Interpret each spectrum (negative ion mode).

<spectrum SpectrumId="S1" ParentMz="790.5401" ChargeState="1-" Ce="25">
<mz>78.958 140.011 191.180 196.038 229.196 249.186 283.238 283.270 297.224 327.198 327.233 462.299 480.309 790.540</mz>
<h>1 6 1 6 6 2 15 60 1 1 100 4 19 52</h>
<ion>"" "C2H7NO4P-" "" "C5H11NO5P-" "C17H25-" "" "" "" "" "" "C22H31O2-" "" "C23H47NO7P-" "C45H77NO8P- precursor"</ion>
</spectrum>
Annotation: C45H77NO8P-; most likely C45H78NO8P as [M-H]-. No structure assigned. RT 9.8 min.

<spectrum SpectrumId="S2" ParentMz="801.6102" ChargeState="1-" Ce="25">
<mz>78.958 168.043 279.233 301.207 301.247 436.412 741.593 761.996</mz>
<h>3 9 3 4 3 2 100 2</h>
<ion>"" "C4H11NO4P-" "" "" "" "" "C42H82N2O6P- loss of C2H4O2" ""</ion>
</spectrum>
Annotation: sphingomyelin; SM 38:2;O2; C43H85N2O6P; [M+HCOO]-. RT 9.8 min.

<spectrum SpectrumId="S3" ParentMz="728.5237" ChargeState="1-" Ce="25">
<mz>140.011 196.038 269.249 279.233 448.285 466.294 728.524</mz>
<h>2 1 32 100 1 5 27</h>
<ion>"" "" "C17H33O2-" "C18H31O2-" "" "C22H45NO7P-" "C40H75NO8P- precursor"</ion>
</spectrum>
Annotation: [M-H]- of PE 17:0_18:2, C40H76NO8P (rule-based lipid annotation). RT 9.8 min.

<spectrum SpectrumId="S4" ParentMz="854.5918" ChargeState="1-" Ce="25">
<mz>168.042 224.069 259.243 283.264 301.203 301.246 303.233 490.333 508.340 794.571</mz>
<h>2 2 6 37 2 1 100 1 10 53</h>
<ion>"" "" "C19H31-" "C18H35O2-" "" "" "C20H31O2-" "" "C25H51NO7P-" "C45H81NO8P- loss of C2H4O2"</ion>
</spectrum>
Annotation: Head-group and chain ions give phosphatidylcholine: PC 18:0_20:4, C46H84NO8P, [M+HCOO]-. Double-bond positions are not determined. RT 9.9 min.

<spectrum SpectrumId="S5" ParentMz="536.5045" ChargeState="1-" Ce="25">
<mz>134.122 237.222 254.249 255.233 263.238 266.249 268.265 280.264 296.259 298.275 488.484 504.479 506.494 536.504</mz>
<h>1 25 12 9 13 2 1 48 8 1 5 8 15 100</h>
<ion>"" "C16H29O-" "C16H32NO-" "C16H31O2-" "C18H31O-" "" "" "C18H34NO-" "C18H34NO2-" "" "C33H62NO- loss of CH4O2" "C33H62NO2- loss of CH4O" "C33H64NO2- loss of CH2O" "C34H66NO3- precursor"</ion>
</spectrum>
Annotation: [M-H]- of Cer 34:1;O2, C34H67NO3; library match, given at the level the spectrum supports. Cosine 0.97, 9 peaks. RT 9.9 min.

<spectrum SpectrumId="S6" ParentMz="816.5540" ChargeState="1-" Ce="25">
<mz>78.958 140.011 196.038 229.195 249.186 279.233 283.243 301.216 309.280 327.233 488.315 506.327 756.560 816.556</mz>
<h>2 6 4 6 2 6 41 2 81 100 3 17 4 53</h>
<ion>"" "C2H7NO4P-" "C5H11NO5P-" "C17H25-" "" "C18H31O2-" "C21H31-" "" "C20H37O2-" "C22H31O2-" "" "C32H44NO4-" "" "C47H79NO8P- precursor"</ion>
</spectrum>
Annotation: [M-H]- of PE 20:1_22:6, C47H80NO8P (rule-based lipid annotation). Double-bond positions are not determined. RT 9.9 min.

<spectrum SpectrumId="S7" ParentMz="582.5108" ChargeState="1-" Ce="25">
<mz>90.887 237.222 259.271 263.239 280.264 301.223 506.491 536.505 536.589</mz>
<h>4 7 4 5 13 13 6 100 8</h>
<ion>"" "C16H29O-" "" "" "C18H34NO-" "" "" "C34H66NO3- loss of CH2O2" ""</ion>
</spectrum>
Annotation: The ion is C35H68NO5-. Likely class: Sphingolipids. RT 9.9 min.

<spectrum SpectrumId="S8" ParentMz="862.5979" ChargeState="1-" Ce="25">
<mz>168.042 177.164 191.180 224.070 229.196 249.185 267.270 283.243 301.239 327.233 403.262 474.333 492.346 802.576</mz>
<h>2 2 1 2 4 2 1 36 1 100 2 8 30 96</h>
<ion>"" "" "" "" "C17H25-" "" "" "C21H31-" "" "C22H31O2-" "" "" "C25H51NO6P-" "C47H81NO7P- loss of C2H4O2"</ion>
</spectrum>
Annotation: C49H85NO9P-; most likely C48H84NO7P as [M+HCOO]-. No structure assigned. RT 10.0 min.

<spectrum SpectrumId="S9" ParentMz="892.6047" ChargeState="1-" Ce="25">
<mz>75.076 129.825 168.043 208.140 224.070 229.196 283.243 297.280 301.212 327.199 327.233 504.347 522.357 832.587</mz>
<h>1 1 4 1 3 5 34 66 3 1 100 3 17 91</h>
<ion>"" "" "C4H11NO4P-" "" "" "C17H25-" "C21H31-" "C19H37O2-" "" "" "C22H31O2-" "" "C26H53NO7P-" "C48H83NO8P- loss of C2H4O2"</ion>
</spectrum>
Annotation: Lipid: PC 19:0_22:6 (C49H86NO8P, [M+HCOO]-). RT 10.0 min.

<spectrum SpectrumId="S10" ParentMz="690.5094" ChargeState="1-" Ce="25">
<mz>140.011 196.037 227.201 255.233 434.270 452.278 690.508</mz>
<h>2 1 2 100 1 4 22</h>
<ion>"" "" "" "C16H31O2-" "" "C21H43NO7P-" "C37H73NO8P- precursor"</ion>
</spectrum>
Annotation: Level 3: PE 16:0_16:0 | C37H74NO8P | [M-H]-. RT 10.0 min.

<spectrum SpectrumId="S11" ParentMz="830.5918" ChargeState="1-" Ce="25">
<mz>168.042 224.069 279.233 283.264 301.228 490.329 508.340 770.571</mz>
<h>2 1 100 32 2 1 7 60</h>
<ion>"" "" "C18H31O2-" "C18H35O2-" "" "" "C25H51NO7P-" "C43H81NO8P- loss of C2H4O2"</ion>
</spectrum>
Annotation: Lipid: PC 18:0_18:2 (C44H84NO8P, [M+HCOO]-). RT 10.1 min.

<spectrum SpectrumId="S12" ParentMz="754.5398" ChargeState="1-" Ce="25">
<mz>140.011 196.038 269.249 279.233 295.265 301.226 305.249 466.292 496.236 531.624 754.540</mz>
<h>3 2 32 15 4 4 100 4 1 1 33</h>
<ion>"" "" "C17H33O2-" "C18H31O2-" "" "" "C20H33O2-" "" "" "" "C42H77NO8P- precursor"</ion>
</spectrum>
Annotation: Fragments are those of a phosphatidylethanolamine. Mass fits PE 17:0_20:3, C42H78NO8P, as [M-H]-. RT 10.1 min.

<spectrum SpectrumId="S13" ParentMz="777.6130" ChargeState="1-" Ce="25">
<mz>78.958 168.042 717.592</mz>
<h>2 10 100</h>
<ion>"" "C4H11NO4P-" "C40H82N2O6P- loss of C2H4O2"</ion>
</spectrum>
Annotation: [M+HCOO]- of SM 36:0;O2, C41H85N2O6P. RT 10.1 min.

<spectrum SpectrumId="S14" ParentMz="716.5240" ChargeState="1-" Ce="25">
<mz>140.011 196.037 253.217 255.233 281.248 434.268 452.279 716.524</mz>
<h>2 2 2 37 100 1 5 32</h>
<ion>"" "" "" "C16H31O2-" "C18H33O2-" "" "C21H43NO7P-" "C39H75NO8P- precursor"</ion>
</spectrum>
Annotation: Fragments are those of a phosphatidylethanolamine. Mass fits PE 16:0_18:1, C39H76NO8P, as [M-H]-. RT 10.1 min.

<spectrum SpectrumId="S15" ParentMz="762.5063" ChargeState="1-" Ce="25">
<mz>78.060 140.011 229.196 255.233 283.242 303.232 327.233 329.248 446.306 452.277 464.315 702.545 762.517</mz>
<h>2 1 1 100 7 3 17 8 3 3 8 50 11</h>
<ion>"" "" "" "C16H31O2-" "C21H31-" "" "C22H31O2-" "C22H33O2-" "" "" "" "" ""</ion>
</spectrum>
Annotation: [M-H]- of PE 38:6, C43H74NO8P. RT 10.2 min.

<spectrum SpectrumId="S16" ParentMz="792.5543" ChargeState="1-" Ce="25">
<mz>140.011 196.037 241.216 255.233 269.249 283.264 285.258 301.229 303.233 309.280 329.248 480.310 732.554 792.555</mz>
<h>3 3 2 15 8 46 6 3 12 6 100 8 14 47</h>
<ion>"" "" "" "C16H31O2-" "C17H33O2-" "C18H35O2-" "C21H33-" "" "C20H31O2-" "C20H37O2-" "C22H33O2-" "C23H47NO7P-" "" "C45H79NO8P- precursor"</ion>
</spectrum>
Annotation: Head-group and chain ions give phosphatidylethanolamine: PE 18:0_22:5, C45H80NO8P, [M-H]-. RT 10.2 min.

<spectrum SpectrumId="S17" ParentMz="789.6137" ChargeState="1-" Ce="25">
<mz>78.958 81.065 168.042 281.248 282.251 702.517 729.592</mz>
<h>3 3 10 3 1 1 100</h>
<ion>"" "" "C4H11NO4P-" "" "" "" "C41H82N2O6P- loss of C2H4O2"</ion>
</spectrum>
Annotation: Lipid: SM 37:1;O2 (C42H85N2O6P, [M+HCOO]-). RT 10.3 min.

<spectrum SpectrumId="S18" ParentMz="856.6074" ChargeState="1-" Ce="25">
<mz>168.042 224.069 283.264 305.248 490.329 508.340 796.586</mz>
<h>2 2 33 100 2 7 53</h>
<ion>"" "" "C18H35O2-" "C20H33O2-" "" "C25H51NO7P-" "C45H83NO8P- loss of C2H4O2"</ion>
</spectrum>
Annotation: Fragments are those of a phosphatidylcholine. Mass fits PC 18:0_20:3, C46H86NO8P, as [M+HCOO]-. RT 10.3 min.

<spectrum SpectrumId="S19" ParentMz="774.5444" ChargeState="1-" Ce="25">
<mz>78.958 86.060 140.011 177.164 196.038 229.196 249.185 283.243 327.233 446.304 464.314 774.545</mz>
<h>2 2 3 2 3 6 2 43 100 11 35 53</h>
<ion>"" "" "" "" "" "C17H25-" "" "C21H31-" "C22H31O2-" "C23H45NO5P-" "C23H47NO6P-" "C45H77NO7P- precursor"</ion>
</spectrum>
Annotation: The ion is C45H77NO7P-. RT 10.4 min.

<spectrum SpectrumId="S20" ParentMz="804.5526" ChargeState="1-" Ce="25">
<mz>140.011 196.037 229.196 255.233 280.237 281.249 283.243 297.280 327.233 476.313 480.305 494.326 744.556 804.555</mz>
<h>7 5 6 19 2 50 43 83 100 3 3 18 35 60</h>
<ion>"" "C5H11NO5P-" "C17H25-" "C16H31O2-" "" "C18H33O2-" "C21H31-" "C19H37O2-" "C22H31O2-" "" "" "C24H49NO7P-" "" "C46H79NO8P- precursor"</ion>
</spectrum>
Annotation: Head-group and chain ions give phosphatidylethanolamine: PE 19:0_22:6, C46H80NO8P, [M-H]-. RT 10.4 min.

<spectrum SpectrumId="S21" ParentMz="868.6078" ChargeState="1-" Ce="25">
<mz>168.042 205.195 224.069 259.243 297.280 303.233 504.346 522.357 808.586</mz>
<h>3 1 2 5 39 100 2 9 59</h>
<ion>"" "" "" "C19H31-" "C19H37O2-" "C20H31O2-" "" "C26H53NO7P-" "C46H83NO8P- loss of C2H4O2"</ion>
</spectrum>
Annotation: Fragments are those of a phosphatidylcholine. Mass fits PC 19:0_20:4, C47H86NO8P, as [M+HCOO]-. RT 10.4 min.

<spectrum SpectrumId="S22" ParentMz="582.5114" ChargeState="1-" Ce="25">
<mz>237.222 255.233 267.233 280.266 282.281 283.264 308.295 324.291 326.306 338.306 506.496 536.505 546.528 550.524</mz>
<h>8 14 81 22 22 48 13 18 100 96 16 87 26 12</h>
<ion>"C16H29O-" "C16H31O2-" "C17H31O2-" "" "C18H36NO-" "C18H35O2-" "C20H38NO-" "C20H38NO2-" "C20H40NO2-" "C21H40NO2-" "" "C34H66NO3- loss of CH2O2" "" ""</ion>
</spectrum>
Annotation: The ion is C35H68NO5-. RT 10.4 min.

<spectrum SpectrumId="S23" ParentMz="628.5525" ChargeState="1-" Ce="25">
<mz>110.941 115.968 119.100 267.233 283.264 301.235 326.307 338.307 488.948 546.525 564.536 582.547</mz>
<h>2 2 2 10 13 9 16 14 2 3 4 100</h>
<ion>"" "" "" "C17H31O2-" "C18H35O2-" "" "" "C21H40NO2-" "" "" "" "C36H72NO4- loss of CH2O2"</ion>
</spectrum>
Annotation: The ion is C37H74NO6-. RT 10.5 min.

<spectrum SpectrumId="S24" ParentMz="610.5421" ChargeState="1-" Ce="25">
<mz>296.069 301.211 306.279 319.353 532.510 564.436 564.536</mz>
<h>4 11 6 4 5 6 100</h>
<ion>"" "" "C20H36NO-" "" "C35H66NO2- loss of C2H6O3" "" "C36H70NO3- loss of CH2O2"</ion>
</spectrum>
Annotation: The ion is C37H72NO5-. Likely class: Sphingolipids. RT 10.5 min.

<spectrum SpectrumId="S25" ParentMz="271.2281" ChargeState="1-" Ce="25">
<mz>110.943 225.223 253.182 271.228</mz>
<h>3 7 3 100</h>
<ion>"" "C15H29O- loss of CH2O2" "" "C16H31O3- precursor"</ion>
</spectrum>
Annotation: The ion is C16H31O3-. Likely class: Fatty Acyls. RT 10.5 min.

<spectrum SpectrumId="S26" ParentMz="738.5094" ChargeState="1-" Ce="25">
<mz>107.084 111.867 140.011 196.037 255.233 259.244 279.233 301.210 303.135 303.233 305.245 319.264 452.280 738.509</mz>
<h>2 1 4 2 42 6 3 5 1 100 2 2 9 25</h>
<ion>"" "" "" "" "C16H31O2-" "" "" "" "" "C20H31O2-" "" "" "" "C41H73NO8P- precursor"</ion>
</spectrum>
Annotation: phosphatidylethanolamine; PE 16:0_20:4; C41H74NO8P; [M-H]-. RT 10.5 min.

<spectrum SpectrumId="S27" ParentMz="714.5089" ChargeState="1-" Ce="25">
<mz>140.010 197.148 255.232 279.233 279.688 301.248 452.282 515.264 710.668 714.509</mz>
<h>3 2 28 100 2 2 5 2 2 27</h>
<ion>"" "" "C16H31O2-" "C18H31O2-" "" "" "" "" "" "C39H73NO8P- precursor"</ion>
</spectrum>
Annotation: phosphatidylethanolamine; PE 16:0_18:2; C39H74NO8P; [M-H]-. RT 10.5 min.

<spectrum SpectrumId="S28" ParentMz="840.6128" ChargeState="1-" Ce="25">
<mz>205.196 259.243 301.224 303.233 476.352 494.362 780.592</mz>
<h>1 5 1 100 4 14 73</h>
<ion>"" "C19H31-" "" "C20H31O2-" "C25H51NO5P-" "C25H53NO6P-" "C45H83NO7P- loss of C2H4O2"</ion>
</spectrum>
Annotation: C47H87NO9P-; most likely C46H86NO7P as [M+HCOO]-. No structure assigned. RT 10.6 min.

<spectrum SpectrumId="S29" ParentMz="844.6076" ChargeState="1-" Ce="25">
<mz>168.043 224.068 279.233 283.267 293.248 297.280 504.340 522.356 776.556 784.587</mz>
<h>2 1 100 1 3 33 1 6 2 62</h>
<ion>"" "" "C18H31O2-" "" "" "C19H37O2-" "" "C26H53NO7P-" "" "C44H83NO8P- loss of C2H4O2"</ion>
</spectrum>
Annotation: Fragments are those of a phosphatidylcholine. Mass fits PC 18:2_19:0, C45H86NO8P, as [M+HCOO]-. RT 10.6 min.

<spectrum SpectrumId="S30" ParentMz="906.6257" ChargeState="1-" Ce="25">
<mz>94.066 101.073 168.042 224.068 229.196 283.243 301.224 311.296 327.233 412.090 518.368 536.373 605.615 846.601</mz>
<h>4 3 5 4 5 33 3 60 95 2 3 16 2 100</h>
<ion>"" "" "C4H11NO4P-" "" "C17H25-" "C21H31-" "" "C20H39O2-" "C22H31O2-" "" "" "" "" "C49H85NO8P- loss of C2H4O2"</ion>
</spectrum>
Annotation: PC 20:0_22:6, C50H88NO8P, [M+HCOO]-; phosphatidylcholine by its class-specific fragments. RT 10.6 min.

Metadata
Organism or sample type: Mus musculus
MS platform: Thermo Q Exactive Plus Orbitrap
Material: liver
Treatment: 24 h fasting then N-acetylcysteine
Genotype: wild type
Method: negative mode, reversed phase C18
Time: 3 h NAC
Run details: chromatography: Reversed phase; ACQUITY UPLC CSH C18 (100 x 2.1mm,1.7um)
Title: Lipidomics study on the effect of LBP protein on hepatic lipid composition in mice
